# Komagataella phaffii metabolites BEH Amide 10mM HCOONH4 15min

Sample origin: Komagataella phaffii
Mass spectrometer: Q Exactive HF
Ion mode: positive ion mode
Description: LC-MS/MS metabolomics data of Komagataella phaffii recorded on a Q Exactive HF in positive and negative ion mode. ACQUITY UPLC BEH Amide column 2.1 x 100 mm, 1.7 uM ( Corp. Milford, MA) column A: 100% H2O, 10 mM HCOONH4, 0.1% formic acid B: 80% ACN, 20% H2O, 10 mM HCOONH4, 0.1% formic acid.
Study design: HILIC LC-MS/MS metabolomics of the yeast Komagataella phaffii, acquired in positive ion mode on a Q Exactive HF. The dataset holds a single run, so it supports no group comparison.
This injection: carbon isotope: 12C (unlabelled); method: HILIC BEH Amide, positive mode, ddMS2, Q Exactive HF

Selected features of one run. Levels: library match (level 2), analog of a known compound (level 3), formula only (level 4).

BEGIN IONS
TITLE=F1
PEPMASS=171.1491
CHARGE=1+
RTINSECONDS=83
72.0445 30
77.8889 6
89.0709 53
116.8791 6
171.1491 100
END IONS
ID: C9H19N2O+; most likely C9H18N2O as [M+H]+. No structure assigned.
Assigned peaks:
72.0445 C3H6NO+ (loss of C6H13N)
89.0709 C3H9N2O+ (loss of C6H10)
171.1491 C9H19N2O+ (precursor)
Structure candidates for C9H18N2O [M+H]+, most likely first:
0.28 3-Cyclohexyl-1,1-dimethylurea, CN(C)C(=O)NC1CCCCC1
0.72 other

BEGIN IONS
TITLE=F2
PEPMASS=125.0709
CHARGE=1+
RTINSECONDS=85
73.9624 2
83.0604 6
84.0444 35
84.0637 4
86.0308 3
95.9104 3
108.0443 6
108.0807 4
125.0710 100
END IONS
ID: Composition C6H9N2O+; not identified further.
Assigned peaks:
83.0604 C4H7N2+ (loss of C2H2O)
84.0444 C4H6NO+ (loss of C2H3N)
108.0443 C6H6NO+ (loss of NH3)
125.0710 C6H9N2O+ (precursor)

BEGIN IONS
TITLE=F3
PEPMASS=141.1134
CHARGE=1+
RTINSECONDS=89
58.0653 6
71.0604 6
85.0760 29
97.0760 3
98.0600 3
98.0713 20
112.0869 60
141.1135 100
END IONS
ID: Level 2: Methenamine | C6H12N4 | [M+H]+ | C1N2CN3CN1CN(C2)C3. Compound class: Triazinanes.
Assigned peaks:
58.0653 C3H8N+ (loss of C3H5N3)
71.0604 C3H7N2+ (loss of C3H6N2)
85.0760 C4H9N2+ (loss of C2H4N2)
98.0713 C4H8N3+ (loss of C2H5N)
112.0869 C5H10N3+ (loss of CH3N)
141.1135 C6H13N4+ (precursor)

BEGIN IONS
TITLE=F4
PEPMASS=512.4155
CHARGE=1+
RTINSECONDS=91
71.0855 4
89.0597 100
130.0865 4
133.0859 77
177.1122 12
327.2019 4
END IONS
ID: C26H58NO8+; most likely C26H54O8 as [M+NH4]+. No structure assigned. Likely class: Organooxygen compounds.
Assigned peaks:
89.0597 C4H9O2+
133.0859 C6H13O3+
177.1122 C8H17O4+
Structure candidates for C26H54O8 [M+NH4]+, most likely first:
0.16 Dodecylheptaglycol, CCCCCCCCCCCCOCCOCCOCCOCCOCCOCCOCCO
0.04 CCCCCCCCCCC(C)OCCOCCOCCOCCOCCOCCOCCO (in silico)
0.80 other

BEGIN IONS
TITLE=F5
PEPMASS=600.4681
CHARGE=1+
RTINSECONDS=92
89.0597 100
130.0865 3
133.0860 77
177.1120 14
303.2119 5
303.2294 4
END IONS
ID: Polidocanol, CCCCCCCCCCCCOCCOCCOCCOCCOCCOCCOCCOCCOCCO or a close isomer (C30H62O10, [M+NH4]+). Likely class: Organooxygen compounds.
Assigned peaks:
89.0597 C4H9O2+
133.0860 C6H13O3+
177.1120 C8H17O4+
Structure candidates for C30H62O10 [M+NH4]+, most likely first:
0.42 Polidocanol, CCCCCCCCCCCCOCCOCCOCCOCCOCCOCCOCCOCCOCCO
0.58 other

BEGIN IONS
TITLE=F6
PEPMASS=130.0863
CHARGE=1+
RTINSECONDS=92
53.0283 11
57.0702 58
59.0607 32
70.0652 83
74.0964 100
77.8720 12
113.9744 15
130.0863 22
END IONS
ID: C6H12NO2+; most likely C6H11NO2 as [M+H]+. No structure assigned.
Assigned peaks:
57.0702 C4H9+ (loss of C2H3NO2)
70.0652 C4H8N+ (loss of C2H4O2)
74.0964 C4H12N+ (loss of C2O2)
130.0863 C6H12NO2+ (precursor)
Structure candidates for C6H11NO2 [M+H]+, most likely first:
0.05 O=C(O)CC1CCCN1
0.05 Methyl D-prolinate, COC(=O)C1CCCN1
0.90 other

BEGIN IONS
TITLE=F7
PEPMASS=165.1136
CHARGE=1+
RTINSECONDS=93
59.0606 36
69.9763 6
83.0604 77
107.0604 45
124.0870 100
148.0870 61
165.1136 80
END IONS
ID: Composition C8H13N4+; not identified further.
Assigned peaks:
59.0606 C2H7N2+
83.0604 C4H7N2+ (loss of C4H6N2)
107.0604 C6H7N2+ (loss of C2H6N2)
124.0870 C6H10N3+ (loss of C2H3N)
148.0870 C8H10N3+ (loss of NH3)
165.1136 C8H13N4+ (precursor)

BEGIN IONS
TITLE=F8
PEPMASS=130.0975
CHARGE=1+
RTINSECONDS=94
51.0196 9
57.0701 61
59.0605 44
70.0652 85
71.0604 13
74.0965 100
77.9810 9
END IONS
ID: Composition C5H12N3O+; not identified further.
Assigned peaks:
57.0701 C4H9+ (loss of CH3N3O)
59.0605 C2H7N2+ (loss of C3H5NO)
70.0652 C4H8N+ (loss of CH4N2O)
71.0604 C3H7N2+ (loss of C2H5NO)
74.0965 C4H12N+ (loss of CN2O)

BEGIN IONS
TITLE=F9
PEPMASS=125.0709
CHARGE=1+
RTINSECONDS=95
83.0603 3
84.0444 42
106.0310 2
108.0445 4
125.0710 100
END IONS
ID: Composition C6H9N2O+; not identified further.
Assigned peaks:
83.0603 C4H7N2+ (loss of C2H2O)
84.0444 C4H6NO+ (loss of C2H3N)
108.0445 C6H6NO+ (loss of NH3)
125.0710 C6H9N2O+ (precursor)

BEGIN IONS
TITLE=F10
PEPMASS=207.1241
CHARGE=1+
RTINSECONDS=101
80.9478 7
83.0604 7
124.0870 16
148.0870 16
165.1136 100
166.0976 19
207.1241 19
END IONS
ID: Composition C10H15N4O+; not identified further.
Assigned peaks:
83.0604 C4H7N2+
124.0870 C6H10N3+ (loss of C4H5NO)
148.0870 C8H10N3+ (loss of C2H5NO)
165.1136 C8H13N4+ (loss of C2H2O)
166.0976 C8H12N3O+ (loss of C2H3N)
207.1241 C10H15N4O+ (precursor)

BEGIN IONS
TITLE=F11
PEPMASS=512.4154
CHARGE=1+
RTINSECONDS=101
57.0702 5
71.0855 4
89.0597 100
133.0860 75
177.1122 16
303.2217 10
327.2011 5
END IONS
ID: C26H58NO8+; most likely C26H54O8 as [M+NH4]+. No structure assigned. Likely class: Organooxygen compounds.
Assigned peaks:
57.0702 C4H9+
89.0597 C4H9O2+
133.0860 C6H13O3+
177.1122 C8H17O4+
327.2011 C14H31O8+
Structure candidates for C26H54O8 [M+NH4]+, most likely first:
0.17 Dodecylheptaglycol, CCCCCCCCCCCCOCCOCCOCCOCCOCCOCCOCCO
0.04 CCCCCCCCCCC(C)OCCOCCOCCOCCOCCOCCOCCO (in silico)
0.79 other

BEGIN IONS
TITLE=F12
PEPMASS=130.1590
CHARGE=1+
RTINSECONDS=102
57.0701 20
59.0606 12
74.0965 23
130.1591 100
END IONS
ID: Composition C8H20N+; not identified further. Likely class: Organonitrogen compounds.
Assigned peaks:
57.0701 C4H9+ (loss of C4H11N)
74.0965 C4H12N+ (loss of C4H8)
130.1591 C8H20N+ (precursor)

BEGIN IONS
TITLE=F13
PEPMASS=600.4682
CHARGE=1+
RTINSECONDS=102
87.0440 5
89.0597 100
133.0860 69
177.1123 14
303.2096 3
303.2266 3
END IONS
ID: Polidocanol, CCCCCCCCCCCCOCCOCCOCCOCCOCCOCCOCCOCCOCCO or a close isomer (C30H62O10, [M+NH4]+). Likely class: Organooxygen compounds.
Assigned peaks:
87.0440 C4H7O2+
89.0597 C4H9O2+
133.0860 C6H13O3+
177.1123 C8H17O4+
Structure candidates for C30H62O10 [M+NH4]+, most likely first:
0.43 Polidocanol, CCCCCCCCCCCCOCCOCCOCCOCCOCCOCCOCCOCCOCCO
0.57 other

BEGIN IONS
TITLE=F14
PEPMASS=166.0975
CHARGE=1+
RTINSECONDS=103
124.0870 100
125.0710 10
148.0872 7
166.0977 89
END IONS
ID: Composition C8H12N3O+; not identified further. Likely class: Organonitrogen compounds. Possibly an in-source product of F10.
Assigned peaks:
124.0870 C6H10N3+ (loss of C2H2O)
125.0710 C6H9N2O+ (loss of C2H3N)
148.0872 C8H10N3+ (loss of H2O)
166.0977 C8H12N3O+ (precursor)

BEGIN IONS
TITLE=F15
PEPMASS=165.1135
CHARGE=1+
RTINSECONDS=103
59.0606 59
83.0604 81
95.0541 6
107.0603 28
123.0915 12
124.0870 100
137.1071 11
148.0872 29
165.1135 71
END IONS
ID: Composition C8H13N4+; not identified further.
Assigned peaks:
59.0606 C2H7N2+
83.0604 C4H7N2+ (loss of C4H6N2)
107.0603 C6H7N2+ (loss of C2H6N2)
123.0915 C7H11N2+ (loss of CH2N2)
124.0870 C6H10N3+ (loss of C2H3N)
148.0872 C8H10N3+ (loss of NH3)
165.1135 C8H13N4+ (precursor)

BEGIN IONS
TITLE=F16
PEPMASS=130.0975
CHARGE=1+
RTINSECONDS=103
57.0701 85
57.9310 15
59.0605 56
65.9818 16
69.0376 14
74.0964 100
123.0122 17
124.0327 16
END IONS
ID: Composition C5H12N3O+; not identified further.
Assigned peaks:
57.0701 C4H9+ (loss of CH3N3O)
59.0605 C2H7N2+ (loss of C3H5NO)
74.0964 C4H12N+ (loss of CN2O)

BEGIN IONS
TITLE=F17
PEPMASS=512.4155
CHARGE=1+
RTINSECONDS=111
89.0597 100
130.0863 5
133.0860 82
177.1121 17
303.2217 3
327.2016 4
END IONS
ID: C26H58NO8+; most likely C26H54O8 as [M+NH4]+. No structure assigned. Likely class: Organooxygen compounds.
Assigned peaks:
89.0597 C4H9O2+
133.0860 C6H13O3+
177.1121 C8H17O4+
Structure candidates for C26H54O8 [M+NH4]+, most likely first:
0.16 Dodecylheptaglycol, CCCCCCCCCCCCOCCOCCOCCOCCOCCOCCOCCO
0.04 CCCCCCCCCCC(C)OCCOCCOCCOCCOCCOCCOCCO (in silico)
0.80 other

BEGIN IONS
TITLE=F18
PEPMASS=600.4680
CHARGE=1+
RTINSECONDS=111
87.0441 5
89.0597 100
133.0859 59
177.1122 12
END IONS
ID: Polidocanol, CCCCCCCCCCCCOCCOCCOCCOCCOCCOCCOCCOCCOCCO or a close isomer (C30H62O10, [M+NH4]+). Likely class: Organooxygen compounds.
Assigned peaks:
87.0441 C4H7O2+
89.0597 C4H9O2+
133.0859 C6H13O3+
177.1122 C8H17O4+
Structure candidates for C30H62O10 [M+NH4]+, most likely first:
0.42 Polidocanol, CCCCCCCCCCCCOCCOCCOCCOCCOCCOCCOCCOCCOCCO
0.58 other

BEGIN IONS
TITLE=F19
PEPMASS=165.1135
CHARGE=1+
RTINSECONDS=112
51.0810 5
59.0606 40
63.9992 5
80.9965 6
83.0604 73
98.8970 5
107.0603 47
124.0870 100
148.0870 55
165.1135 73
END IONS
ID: Composition C8H13N4+; not identified further.
Assigned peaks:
59.0606 C2H7N2+
83.0604 C4H7N2+ (loss of C4H6N2)
107.0603 C6H7N2+ (loss of C2H6N2)
124.0870 C6H10N3+ (loss of C2H3N)
148.0870 C8H10N3+ (loss of NH3)
165.1135 C8H13N4+ (precursor)

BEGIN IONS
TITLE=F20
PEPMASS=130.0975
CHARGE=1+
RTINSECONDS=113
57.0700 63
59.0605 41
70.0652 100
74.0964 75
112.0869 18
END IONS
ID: Composition C5H12N3O+; not identified further.
Assigned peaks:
57.0700 C4H9+ (loss of CH3N3O)
59.0605 C2H7N2+ (loss of C3H5NO)
70.0652 C4H8N+ (loss of CH4N2O)
74.0964 C4H12N+ (loss of CN2O)
112.0869 C5H10N3+ (loss of H2O)

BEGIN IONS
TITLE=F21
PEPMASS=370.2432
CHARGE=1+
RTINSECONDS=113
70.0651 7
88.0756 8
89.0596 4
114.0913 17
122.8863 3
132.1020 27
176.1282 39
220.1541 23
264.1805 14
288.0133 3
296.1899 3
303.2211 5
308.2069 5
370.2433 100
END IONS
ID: C16H36NO8+; most likely C16H35NO8 as [M+H]+. No structure assigned.
Assigned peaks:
70.0651 C4H8N+
88.0756 C4H10NO+
89.0596 C4H9O2+
114.0913 C6H12NO+
132.1020 C6H14NO2+
176.1282 C8H18NO3+
220.1541 C10H22NO4+
264.1805 C12H26NO5+
308.2069 C14H30NO6+ (loss of C2H6O2)
370.2433 C16H36NO8+ (precursor)
Structure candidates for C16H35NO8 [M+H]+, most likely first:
0.30 OCCOCCOCCNCCOCCOCCOCCOCCO
0.19 OCCOCCOCCN(CCOCCO)CCOCCOCCO
0.07 OCCOCCNCCOCCOCCOCCOCCOCCO
0.44 other

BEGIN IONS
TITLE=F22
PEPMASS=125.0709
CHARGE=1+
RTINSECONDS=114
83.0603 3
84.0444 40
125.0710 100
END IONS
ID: Composition C6H9N2O+; not identified further.
Assigned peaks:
83.0603 C4H7N2+ (loss of C2H2O)
84.0444 C4H6NO+ (loss of C2H3N)
125.0710 C6H9N2O+ (precursor)
